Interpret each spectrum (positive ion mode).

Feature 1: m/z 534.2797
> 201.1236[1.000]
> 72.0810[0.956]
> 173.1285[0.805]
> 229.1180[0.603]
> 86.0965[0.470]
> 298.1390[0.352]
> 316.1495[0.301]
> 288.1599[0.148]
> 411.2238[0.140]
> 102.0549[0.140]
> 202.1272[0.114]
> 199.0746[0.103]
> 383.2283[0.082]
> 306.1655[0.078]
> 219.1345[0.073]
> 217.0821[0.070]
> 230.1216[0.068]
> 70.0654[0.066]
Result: C22H40N5O10+; most likely C22H39N5O10 as [M+H]+. No structure assigned. Eluted at 81 s.
Peaks:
- 316.1495 = C13H22N3O6+
- 306.1655 = C12H24N3O6+
- 298.1390 = C13H20N3O5+
- 288.1599 = C17H22NO3+
- 229.1180 = C10H17N2O4+
- 219.1345 = C9H19N2O4+
- 217.0821 = C8H13N2O5+
- 201.1236 = C9H17N2O3+
- 199.0746 = C13H11O2+
- 173.1285 = C8H17N2O2+
- 102.0549 = C4H8NO2+
- 86.0965 = C5H12N+
- 72.0810 = C4H10N+
- 70.0654 = C4H8N+
Candidates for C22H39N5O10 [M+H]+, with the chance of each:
- CC(C)CC(NC(=O)C(CO)NC(=O)C(CCC(=O)O)NC(=O)C(N)C(C)C)C(=O)NC(CO)C(=O)O (in silico) (6%)
- CCC(C)C(NC(=O)C(CO)NC(=O)C(CCC(=O)O)NC(=O)C(N)C(C)C)C(=O)NC(CO)C(=O)O (in silico) (4%)
- not listed (90%)

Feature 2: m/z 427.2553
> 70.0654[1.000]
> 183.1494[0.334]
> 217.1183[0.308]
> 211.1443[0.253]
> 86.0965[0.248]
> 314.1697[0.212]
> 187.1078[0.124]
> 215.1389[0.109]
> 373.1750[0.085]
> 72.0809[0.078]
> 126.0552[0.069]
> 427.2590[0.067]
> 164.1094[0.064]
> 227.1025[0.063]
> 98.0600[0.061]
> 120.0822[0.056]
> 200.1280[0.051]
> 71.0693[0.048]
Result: C20H35N4O6+; most likely C20H34N4O6 as [M+H]+. No structure assigned. Likely class: Polypeptides. Eluted at 82 s.
Peaks:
- 427.2590 = precursor
- 314.1697 = C14H24N3O5+
- 227.1025 = C10H15N2O4+
- 217.1183 = C9H17N2O4+
- 215.1389 = C10H19N2O3+
- 211.1443 = C11H19N2O2+
- 200.1280 = C10H18NO3+
- 187.1078 = C8H15N2O3+
- 183.1494 = C10H19N2O+
- 126.0552 = C6H8NO2+
- 98.0600 = C5H8NO+
- 86.0965 = C5H12N+
- 72.0809 = C4H10N+
- 70.0654 = C4H8N+
Candidates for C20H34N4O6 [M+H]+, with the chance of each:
- CC(C)CC(N)C(=O)N1CCCC1C(=O)N1CCCC1C(=O)NC(C(=O)O)C(C)O (in silico) (5%)
- CCC(C)C(N)C(=O)N1CCCC1C(=O)N1CCCC1C(=O)NC(C(=O)O)C(C)O (in silico) (5%)
- not listed (90%)

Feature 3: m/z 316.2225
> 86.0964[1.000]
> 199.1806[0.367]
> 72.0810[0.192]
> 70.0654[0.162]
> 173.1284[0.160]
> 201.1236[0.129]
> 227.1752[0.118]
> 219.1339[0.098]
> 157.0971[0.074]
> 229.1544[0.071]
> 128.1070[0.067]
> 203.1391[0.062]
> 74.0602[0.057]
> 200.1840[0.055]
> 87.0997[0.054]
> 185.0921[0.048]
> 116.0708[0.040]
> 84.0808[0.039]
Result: C15H30N3O4+; most likely C15H29N3O4 as [M+H]+. No structure assigned. Eluted at 82 s.
Peaks:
- 229.1544 = C11H21N2O3+ loss of C4H9NO
- 227.1752 = C12H23N2O2+ loss of C3H7NO2
- 219.1339 = C9H19N2O4+ loss of C6H11N
- 203.1391 = C9H19N2O3+
- 201.1236 = C9H17N2O3+
- 199.1806 = C11H23N2O+
- 185.0921 = C8H13N2O3+
- 173.1284 = C8H17N2O2+
- 157.0971 = C7H13N2O2+
- 128.1070 = C7H14NO+
- 116.0708 = C5H10NO2+
- 86.0964 = C5H12N+
- 74.0602 = C3H8NO+
- 72.0810 = C4H10N+
- 70.0654 = C4H8N+

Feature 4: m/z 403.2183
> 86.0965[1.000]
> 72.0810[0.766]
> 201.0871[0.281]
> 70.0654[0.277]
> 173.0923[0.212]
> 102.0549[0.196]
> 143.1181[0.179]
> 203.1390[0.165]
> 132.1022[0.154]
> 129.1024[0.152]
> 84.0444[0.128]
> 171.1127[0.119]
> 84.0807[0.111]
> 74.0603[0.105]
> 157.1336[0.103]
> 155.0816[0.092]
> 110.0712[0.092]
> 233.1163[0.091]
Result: C17H31N4O7+; most likely C17H30N4O7 as [M+H]+. No structure assigned. Eluted at 87 s.
Peaks:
- 233.1163 = C14H17O3+
- 203.1390 = C9H19N2O3+
- 201.0871 = C8H13N2O4+
- 173.0923 = C7H13N2O3+
- 171.1127 = C8H15N2O2+
- 157.1336 = C8H17N2O+
- 155.0816 = C7H11N2O2+
- 143.1181 = C7H15N2O+
- 132.1022 = C6H14NO2+
- 129.1024 = C6H13N2O+
- 110.0712 = C5H8N3+
- 102.0549 = C4H8NO2+
- 86.0965 = C5H12N+
- 84.0807 = C5H10N+
- 84.0444 = C4H6NO+
- 74.0603 = C3H8NO+
- 72.0810 = C4H10N+
- 70.0654 = C4H8N+

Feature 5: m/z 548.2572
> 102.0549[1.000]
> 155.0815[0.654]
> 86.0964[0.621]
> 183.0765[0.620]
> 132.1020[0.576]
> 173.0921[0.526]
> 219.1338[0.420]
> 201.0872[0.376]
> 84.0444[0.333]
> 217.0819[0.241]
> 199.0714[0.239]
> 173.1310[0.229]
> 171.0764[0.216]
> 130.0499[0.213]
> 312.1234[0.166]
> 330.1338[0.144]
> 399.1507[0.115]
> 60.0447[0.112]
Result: C22H38N5O11+; most likely C22H37N5O11 as [M+H]+. No structure assigned. Likely class: Polypeptides. Eluted at 90 s.
Peaks:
- 399.1507 = C16H23N4O8+
- 219.1338 = C9H19N2O4+
- 217.0819 = C8H13N2O5+
- 201.0872 = C8H13N2O4+
- 199.0714 = C8H11N2O4+
- 183.0765 = C8H11N2O3+
- 173.0921 = C7H13N2O3+
- 171.0764 = C7H11N2O3+
- 155.0815 = C7H11N2O2+
- 132.1020 = C6H14NO2+
- 130.0499 = C5H8NO3+
- 102.0549 = C4H8NO2+
- 86.0964 = C5H12N+
- 84.0444 = C4H6NO+
- 60.0447 = C2H6NO+
Candidates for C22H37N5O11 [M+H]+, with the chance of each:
- CC(C)CC(NC(=O)C(CO)NC(=O)C(CCC(=O)O)NC(=O)C(C)NC(=O)C(N)CCC(=O)O)C(=O)O (in silico) (15%)
- not listed (85%)

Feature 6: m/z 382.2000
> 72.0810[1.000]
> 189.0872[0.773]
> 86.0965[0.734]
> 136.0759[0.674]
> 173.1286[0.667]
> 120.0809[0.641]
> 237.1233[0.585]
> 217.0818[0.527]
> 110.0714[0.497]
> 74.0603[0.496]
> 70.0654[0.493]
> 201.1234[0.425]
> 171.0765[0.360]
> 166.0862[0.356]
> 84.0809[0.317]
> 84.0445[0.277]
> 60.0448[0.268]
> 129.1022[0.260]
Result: C18H28N3O6+; most likely C18H27N3O6 as [M+H]+. No structure assigned. Eluted at 91 s.
Peaks:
- 237.1233 = C12H17N2O3+
- 217.0818 = C8H13N2O5+
- 201.1234 = C9H17N2O3+
- 189.0872 = C7H13N2O4+
- 173.1286 = C8H17N2O2+
- 171.0765 = C7H11N2O3+
- 166.0862 = C9H12NO2+
- 136.0759 = C8H10NO+
- 129.1022 = C6H13N2O+
- 120.0809 = C8H10N+
- 110.0714 = C5H8N3+
- 86.0965 = C5H12N+
- 84.0809 = C5H10N+
- 84.0445 = C4H6NO+
- 74.0603 = C3H8NO+
- 72.0810 = C4H10N+
- 70.0654 = C4H8N+
- 60.0448 = C2H6NO+

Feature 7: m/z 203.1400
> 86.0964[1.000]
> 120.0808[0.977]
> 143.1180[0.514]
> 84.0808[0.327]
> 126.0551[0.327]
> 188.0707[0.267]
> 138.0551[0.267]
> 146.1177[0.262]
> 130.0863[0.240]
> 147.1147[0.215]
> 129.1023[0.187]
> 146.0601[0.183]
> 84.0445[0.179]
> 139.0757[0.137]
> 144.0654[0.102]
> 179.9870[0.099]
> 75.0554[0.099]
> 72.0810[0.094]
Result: C9H19N2O3+; most likely C9H18N2O3 as [M+H]+. No structure assigned. Likely class: Carboxylic acids and derivatives. Eluted at 100 s.
Peaks:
- 146.1177 = C7H16NO2+ loss of C2H3NO
- 144.0654 = C6H10NO3+ loss of C3H9N
- 143.1180 = C7H15N2O+ loss of C2H4O2
- 139.0757 = C8H11O2+ loss of CH8N2O
- 130.0863 = C6H12NO2+ loss of C3H7NO
- 129.1023 = C6H13N2O+ loss of C3H6O2
- 126.0551 = C6H8NO2+ loss of C3H11NO
- 120.0808 = C8H10N+ loss of CH9NO3
- 86.0964 = C5H12N+
- 84.0808 = C5H10N+
- 84.0445 = C4H6NO+
- 75.0554 = C2H7N2O+
- 72.0810 = C4H10N+

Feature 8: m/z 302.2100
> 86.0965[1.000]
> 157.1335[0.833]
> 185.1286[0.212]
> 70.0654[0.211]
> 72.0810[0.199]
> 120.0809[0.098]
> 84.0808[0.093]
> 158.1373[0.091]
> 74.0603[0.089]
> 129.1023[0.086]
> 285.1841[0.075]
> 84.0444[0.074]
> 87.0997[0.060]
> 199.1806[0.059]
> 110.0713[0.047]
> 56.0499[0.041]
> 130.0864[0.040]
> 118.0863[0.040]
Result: C14H28N3O4+; most likely C14H27N3O4 as [M+H]+. No structure assigned. Eluted at 101 s.
Peaks:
- 199.1806 = C11H23N2O+
- 185.1286 = C9H17N2O2+
- 157.1335 = C8H17N2O+
- 130.0864 = C6H12NO2+
- 129.1023 = C6H13N2O+
- 120.0809 = C8H10N+
- 110.0713 = C5H8N3+
- 86.0965 = C5H12N+
- 84.0808 = C5H10N+
- 84.0444 = C4H6NO+
- 74.0603 = C3H8NO+
- 72.0810 = C4H10N+
- 70.0654 = C4H8N+
- 56.0499 = C3H6N+
Candidates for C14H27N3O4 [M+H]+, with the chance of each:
- Ala-Ile-Val, CCC(C)C(NC(=O)C(C)N)C(=O)NC(C(=O)O)C(C)C (11%)
- Ala-Leu-Val, CC(C)CC(NC(=O)C(C)N)C(=O)NC(C(=O)O)C(C)C (5%)
- not listed (84%)

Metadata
Sample origin: Mus musculus
Instrument: Q Exactive
This injection: method: RPLC positive mode Q Exactive; genotype: Ldlr knockout; time: age 13 weeks; treatment: air (control); health: healthy; medium: high-fat diet; material: feces
Study: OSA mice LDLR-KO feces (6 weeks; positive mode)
